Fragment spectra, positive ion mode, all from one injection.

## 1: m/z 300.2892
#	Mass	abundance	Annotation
1	57.0701	809	C4H9+
2	62.0602	10000	C2H8NO+
3	71.0855	690	C5H11+
4	81.0698	367	C6H9+
5	83.0854	310	C6H11+
6	85.1011	434	C6H13+
7	95.0854	528	C7H11+
8	282.2787	337	C18H36NO+ (H2O lost)
9	283.0596	2128
10	283.2622	1086	C18H35O2+ (NH3 lost)
11	300.2892	1705	C18H38NO2+ (precursor)
Annotation: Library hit: Palmitoylethanolamide; C18H37NO2; [M+H]+; CCCCCCCCCCCCCCCC(=O)NCCO. Shorthand NAE 16:0. Chain isomers are possible. Class: Organic acids and derivatives / Carboximidic acids and derivatives. Retention time: 444 s.

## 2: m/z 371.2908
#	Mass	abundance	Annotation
1	57.0701	1013	C4H9+
2	71.0855	1239	C5H11+
3	95.0854	940	C7H11+
4	109.1011	941	C8H13+
5	121.1010	912
6	136.1119	3381	C9H14N+
7	137.0960	1202	C9H13O+
8	147.0650	1059	C6H11O4+
9	155.1064	3240	C9H15O2+
10	164.1067	2131	C10H14NO+
11	182.1173	8345	C10H16NO2+ (C10H23NO2 lost)
12	200.1278	10000	C10H18NO3+ (C10H21NO lost)
13	242.1382	1337	C12H20NO4+ (C8H19N lost)
14	312.2528	1013	C18H34NO3+ (C2H5NO lost)
Annotation: Composition C20H39N2O4+; not identified further. Likely class: Fatty Acyls. Confidence 0.95. Retention time: 445 s.

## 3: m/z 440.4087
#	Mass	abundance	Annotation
1	57.0701	428	C4H9+
2	62.0602	1597	C2H8NO+
3	69.0699	352	C5H9+
4	81.0698	459	C6H9+
5	84.0806	363	C5H10N+
6	85.0647	704	C5H9O+
7	102.0912	1571	C5H12NO+
8	123.1166	525	C9H15+
9	283.2625	4265	C18H35O2+ (C9H19NO lost)
10	284.2659	465
11	300.2890	1080	C18H38NO2+ (C9H16O lost)
12	340.3201	6738	C21H42NO2+ (C6H12O lost)
13	341.3235	904
14	440.4087	10000	C27H54NO3+ (precursor)
Annotation: Likely formula C27H53NO3 ([M+H]+, ion C27H54NO3+). Likely class: Fatty Acyls. Confidence 0.97. Retention time: 446 s.
Structure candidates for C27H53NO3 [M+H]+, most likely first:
CCCCCCCCCCCCCCCC(=O)OCCN1C(C)(C)CC(O)CC1(C)C (in silico), p=20%
none of these, p=80%

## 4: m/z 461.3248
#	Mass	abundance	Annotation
1	57.0701	1938	C4H9+
2	69.0699	10000	C5H9+
3	83.0854	3008	C6H11+
4	95.0855	1370	C7H11+
5	125.1323	1641	C9H17+
6	143.0701	3638	C7H11O3+
7	145.0647	1833	C10H9O+
8	159.0803	2197	C11H11O+
9	163.0387	2059	C9H7O3+
10	273.1846	1337	C18H25O2+ (C10H20O3 lost)
11	301.1794	1429	C19H25O3+ (C9H20O2 lost)
12	365.2830	4119	C26H37O+ (C2H8O4 lost)
13	425.3044	4971	C28H41O3+ (2 H2O lost)
14	443.3153	3000	C28H43O4+ (H2O lost)
Annotation: Composition C28H45O5+; not identified further. Confidence 0.99. Retention time: 447 s.

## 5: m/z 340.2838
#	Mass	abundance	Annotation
1	55.0545	519	C4H7+
2	60.0446	2498	C2H6NO+
3	67.0543	523	C5H7+
4	69.0699	1338	C5H9+
5	81.0698	1063	C6H9+
6	83.0854	1246	C6H11+
7	95.0854	1009	C7H11+
8	97.1011	1097	C7H13+
9	109.1010	718	C8H13+
10	142.1588	787	C9H20N+ (C11H18O3 lost)
11	263.2365	682	C18H31O+ (C2H7NO2 lost)
12	280.2631	919	C18H34NO+ (C2H4O2 lost)
13	298.2734	1854	C18H36NO2+ (C2H2O lost)
14	340.2837	10000	C20H38NO3+ (precursor)
Annotation: Likely formula C20H37NO3 ([M+H]+, ion C20H38NO3+). Likely class: Fatty Acyls. Confidence 0.79. Retention time: 450 s.

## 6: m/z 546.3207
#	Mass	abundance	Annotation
1	107.0489	1710	C7H7O+
2	107.0853	870	C8H11+
3	109.1010	977	C8H13+
4	119.0854	1548	C9H11+
5	121.1010	890
6	135.1166	10000	C10H15+
7	147.1165	1132	C11H15+
8	161.1323	886	C12H17+
9	173.1321	972	C13H17+
10	281.2257	1677	C21H29+
11	295.2412	1807	C22H31+
12	323.2362	2834	C23H31O+
13	528.3100	1284	C34H42NO4+ (H2O lost)
14	546.3199	3574	C34H44NO5+ (precursor)
Annotation: Composition C34H44NO5+; not identified further. Confidence 0.98. Retention time: 452 s.

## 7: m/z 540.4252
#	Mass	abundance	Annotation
1	62.0602	494	C2H8NO+
2	81.0698	1370	C6H9+
3	84.0807	641	C5H10N+
4	95.0854	318
5	102.0912	2998	C5H12NO+
6	123.1166	4004	C9H15+
7	184.1693	845	C11H22NO+
8	198.1850	413	C12H24NO+
9	283.2626	4536	C18H35O2+
10	284.2660	486
11	340.3203	10000	C21H42NO2+
12	341.3236	1116
13	366.3357	473	C23H44NO2+ (C8H14O4 lost)
14	540.4266	5132	C31H58NO6+ (precursor)
Annotation: Likely formula C31H57NO6 ([M+H]+, ion C31H58NO6+). Likely class: Fatty Acyls. Confidence 0.95. Retention time: 454 s.
Structure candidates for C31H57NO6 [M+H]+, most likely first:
CCCCCCCCCCCCCCCC(=O)OCCN1C(C)(C)CC(OC(=O)CCC(=O)O)CC1(C)C (in silico), p=23%
none of these, p=77%

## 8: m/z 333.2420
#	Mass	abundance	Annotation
1	57.0701	2922	C4H9+
2	69.0699	10000	C5H9+
3	83.0854	3523	C6H11+
4	89.0596	1705
5	93.0697	1865	C7H9+
6	95.0854	2040	C7H11+
7	107.0853	2092	C8H11+
8	121.1010	1489
9	125.1323	2605	C9H17+
10	149.1322	7451	C11H17+ (C10H16O3 lost)
11	191.1064	2971	C12H15O2+ (C9H18O lost)
12	219.2105	1643	C16H27+ (C5H6O3 lost)
13	245.1532	1660	C16H21O2+ (C5H12O lost)
14	315.2311	6812	C21H31O2+ (H2O lost)
Annotation: Likely formula C21H32O3 ([M+H]+, ion C21H33O3+). Likely class: Prenol lipids. Confidence 0.82. Retention time: 455 s.
Structure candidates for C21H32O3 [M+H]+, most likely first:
Demethylincisterol A3, CC(C)C(C)C=CC(C)C1CCC2C3=CC(=O)OC3(O)CCC21C, p=33%
Camphosterol A, CC(C=CC(C)C1CCC2C3=CC(=O)OC3CCC21C)C(C)CO, p=12%
Fusariumin C, CCC(C)C(C)C=CC(C)C1CCC2=C(C(=O)O)C(=O)CCC21C, p=5%
Fusosteride A, CC(C)C(C)C=CC(C)C1CCC2=C(CC(=O)O)C(=O)CCC21C, p=5%
none of these, p=45%

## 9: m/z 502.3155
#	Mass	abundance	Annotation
1	57.0701	422
2	69.0699	357
3	81.0698	377
4	85.0646	1005	C5H9O+
5	91.0541	689	C7H7+
6	109.0647	424	C7H9O+
7	111.0803	919
8	127.0752	627
9	133.1010	10000	C10H13+
10	134.1043	586
11	149.0959	2888	C10H13O+
12	153.0907	980	C9H13O2+
13	171.1013	1975	C9H15O3+
14	189.1118	1746	C9H17O4+
Annotation: Level 3: C29H40O6 | [M+NH4]+ | CCCc1ccc(C2OC(C(O)CO)C3OC(c4ccc(CCC)cc4)OC(CCC)C3O2)cc1 or isomer. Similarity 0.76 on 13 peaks. Retention time: 457 s.

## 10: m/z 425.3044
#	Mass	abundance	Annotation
1	57.0701	1732	C4H9+
2	69.0699	10000	C5H9+
3	81.0698	2131	C6H9+
4	83.0854	3330	C6H11+
5	95.0854	2766	C7H11+
6	183.1166	2002	C14H15+
7	245.1321	2781
8	265.1582	1849	C19H21O+ (C9H20O2 lost)
9	277.1944	3931	C21H25+ (C7H16O3 lost)
10	283.1688	1815	C19H23O2+ (C9H18O lost)
11	319.2050	2615
12	389.2833	3103	C28H37O+ (2 H2O lost)
13	407.2939	2664	C28H39O2+ (H2O lost)
14	425.3043	4397	C28H41O3+ (precursor)
Annotation: Composition C28H41O3+; not identified further. Confidence 0.97. Retention time: 457 s.

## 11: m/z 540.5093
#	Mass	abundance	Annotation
1	81.0698	305
2	102.0912	587	C5H12NO+
3	113.0958	445	C7H13O+
4	123.1166	822	C9H15+
5	170.1535	10000	C10H20NO+
6	171.1570	446
7	184.1692	336
8	283.2625	936	C18H35O2+
9	340.3201	1967	C21H42NO2+
10	354.3357	517	C22H44NO2+ (C10H22N2O lost)
11	540.5078	7173	C32H66N3O3+ (precursor)
Annotation: Best ion formula, uncertain: C32H66N3O3+. Confidence 0.61. Retention time: 458 s.

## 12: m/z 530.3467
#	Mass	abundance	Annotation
1	57.0701	528	C4H9+
2	69.0699	412	C5H9+
3	73.0283	408	C3H5O2+
4	85.0647	1044	C5H9O+
5	91.0541	632	C7H7+
6	111.0803	694	C7H11O+
7	127.0752	578	C7H11O2+
8	133.1010	10000	C10H13+
9	134.1043	550
10	147.0802	427	C10H11O+
11	149.0959	2400	C10H13O+
12	153.0908	917	C9H13O2+
13	171.1013	1964	C9H15O3+
14	189.1119	1963	C9H17O4+
Annotation: Composition C31H48NO6+; not identified further. Likely class: Benzene and substituted derivatives. Confidence 0.97. Retention time: 459 s.

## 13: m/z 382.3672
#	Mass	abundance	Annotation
1	55.0545	1863	C4H7+
2	62.0602	10000	C2H8NO+
3	69.0699	428	C5H9+
4	81.0698	839	C6H9+
5	83.0854	1769	C6H11+
6	95.0854	608	C7H11+
7	109.1011	488	C8H13+
8	178.0860	1433
9	283.2626	8726	C18H35O2+ (C6H13N lost)
10	284.2661	970
11	300.2891	6074	C18H38NO2+ (C6H10 lost)
12	301.2923	652
13	314.1750	543
14	382.3671	6646	C24H48NO2+ (precursor)
Annotation: NAE 22:1, C24H47NO2, [M+H]+; N-acylethanolamine by its class-specific fragments. Retention time: 460 s.

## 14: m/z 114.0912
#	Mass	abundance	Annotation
1	55.0544	61	C4H7+ (C2H5NO lost)
2	67.0543	66	C5H7+ (CH5NO lost)
3	68.0495	159	C4H6N+ (C2H6O lost)
4	69.0335	1292	C4H5O+ (C2H7N lost)
5	69.0699	537	C5H9+ (CH3NO lost)
6	70.0287	95	C3H4NO+ (C3H8 lost)
7	70.0368	161
8	70.0653	71	C4H8N+ (C2H4O lost)
9	72.0807	228	C4H10N+ (C2H2O lost)
10	79.0542	428	C6H7+ (H2O + NH3 lost)
11	86.0599	73	C4H8NO+ (C2H4 lost)
12	96.0806	413	C6H10N+ (H2O lost)
13	97.0646	174	C6H9O+ (NH3 lost)
14	114.0912	10000	C6H12NO+ (precursor)
Annotation: Composition C6H12NO+; not identified further. Confidence 1.00. Retention time: 460 s.

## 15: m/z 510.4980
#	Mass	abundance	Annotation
1	127.1115	475	C8H15O+
2	184.1693	10000	C11H22NO+
3	185.1728	593
4	310.3098	865	C20H40NO+
5	510.4984	9194	C31H64N3O2+ (precursor)
Annotation: Likely formula C31H63N3O2 ([M+H]+, ion C31H64N3O2+). Likely class: Fatty Acyls. Confidence 0.98. Retention time: 461 s.
Structure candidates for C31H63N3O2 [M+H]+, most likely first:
CCCCCCCCCCCCCCCC(=O)NCCCCNCCCNC(=O)CCCCCCC (in silico), p=20%
none of these, p=80%

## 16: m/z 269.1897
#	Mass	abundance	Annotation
1	69.0699	786	C5H9+
2	81.0698	900	C6H9+ (C13H16O lost)
3	83.0854	827	C6H11+ (C13H14O lost)
4	95.0854	844	C7H11+ (C12H14O lost)
5	97.1010	664	C7H13+ (C12H12O lost)
6	121.1010	1302
7	135.1167	720	C10H15+ (C9H10O lost)
8	171.1165	887	C13H15+ (C6H10O lost)
9	219.2103	889
10	236.1555	891	C18H20+•
11	237.2210	617
12	251.1790	5898	C19H23+ (H2O lost)
13	252.1823	653
14	269.1895	10000	C19H25O+ (precursor)
Annotation: Composition C19H25O+; not identified further. Confidence 0.98. Retention time: 462 s.

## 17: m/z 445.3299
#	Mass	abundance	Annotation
1	57.0701	1901	C4H9+
2	69.0699	10000	C5H9+
3	81.0334	1270	C5H5O+
4	81.0698	1083	C6H9+
5	83.0854	3250	C6H11+
6	95.0854	1235	C7H11+
7	125.1323	1786	C9H17+
8	161.1323	1200	C12H17+
9	285.1846	1168	C19H25O2+ (C9H20O2 lost)
10	385.3096	1180	C26H41O2+ (C2H4O2 lost)
11	409.3094	2986	C28H41O2+ (2 H2O lost)
12	427.3200	8735	C28H43O3+ (H2O lost)
13	428.3250	1482
14	445.3312	2939	C28H45O4+ (precursor)
Annotation: Composition C28H45O4+; not identified further. Confidence 1.00. Retention time: 462 s.

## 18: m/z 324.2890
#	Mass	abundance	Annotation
1	62.0602	10000	C2H8NO+
2	67.0543	738	C5H7+
3	69.0699	635	C5H9+
4	81.0698	1212	C6H9+
5	83.0854	424	C6H11+
6	95.0854	1136	C7H11+
7	109.1011	692	C8H13+
8	121.1010	318
9	123.1166	322
10	301.0706	435
11	306.2787	410	C20H36NO+ (H2O lost)
12	307.2624	521	C20H35O2+ (NH3 lost)
13	324.2892	1687	C20H38NO2+ (precursor)
Annotation: [M+H]+ of NAE 18:2, C20H37NO2. Confidence 0.98. Retention time: 463 s.

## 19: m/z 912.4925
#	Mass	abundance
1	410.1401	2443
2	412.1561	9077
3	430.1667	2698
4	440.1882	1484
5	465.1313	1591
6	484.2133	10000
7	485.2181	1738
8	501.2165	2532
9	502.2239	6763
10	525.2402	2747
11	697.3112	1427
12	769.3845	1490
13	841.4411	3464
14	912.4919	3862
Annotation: Unassigned. Retention time: 464 s.

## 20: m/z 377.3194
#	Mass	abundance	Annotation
1	57.0701	1827	C4H9+
2	69.0698	9087	C5H9+
3	81.0698	1818	C6H9+
4	83.0854	2710	C6H11+
5	102.0912	1069
6	123.1166	859	C9H15+
7	125.1323	1127	C9H17+
8	157.1009	3481	C12H13+
9	159.1165	2522	C12H15+
10	251.1789	1714	C19H23+ (C9H18 lost)
11	252.1861	1037	C19H24+•
12	253.1944	1167	C19H25+ (C9H16 lost)
13	293.2259	922	C22H29+ (C6H12 lost)
14	377.3192	10000	C28H41+ (precursor)
Annotation: Composition C28H41+; not identified further. Confidence 0.99. Retention time: 465 s.

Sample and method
Species: Alternaria
Mass spectrometer: Q Exactive
Preparation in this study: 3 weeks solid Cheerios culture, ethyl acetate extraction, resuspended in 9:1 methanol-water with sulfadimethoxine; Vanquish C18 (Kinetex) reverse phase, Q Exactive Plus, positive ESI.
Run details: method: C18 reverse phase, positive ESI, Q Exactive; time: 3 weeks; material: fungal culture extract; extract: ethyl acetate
Study: Chemical and Genetic Fungal Diversity
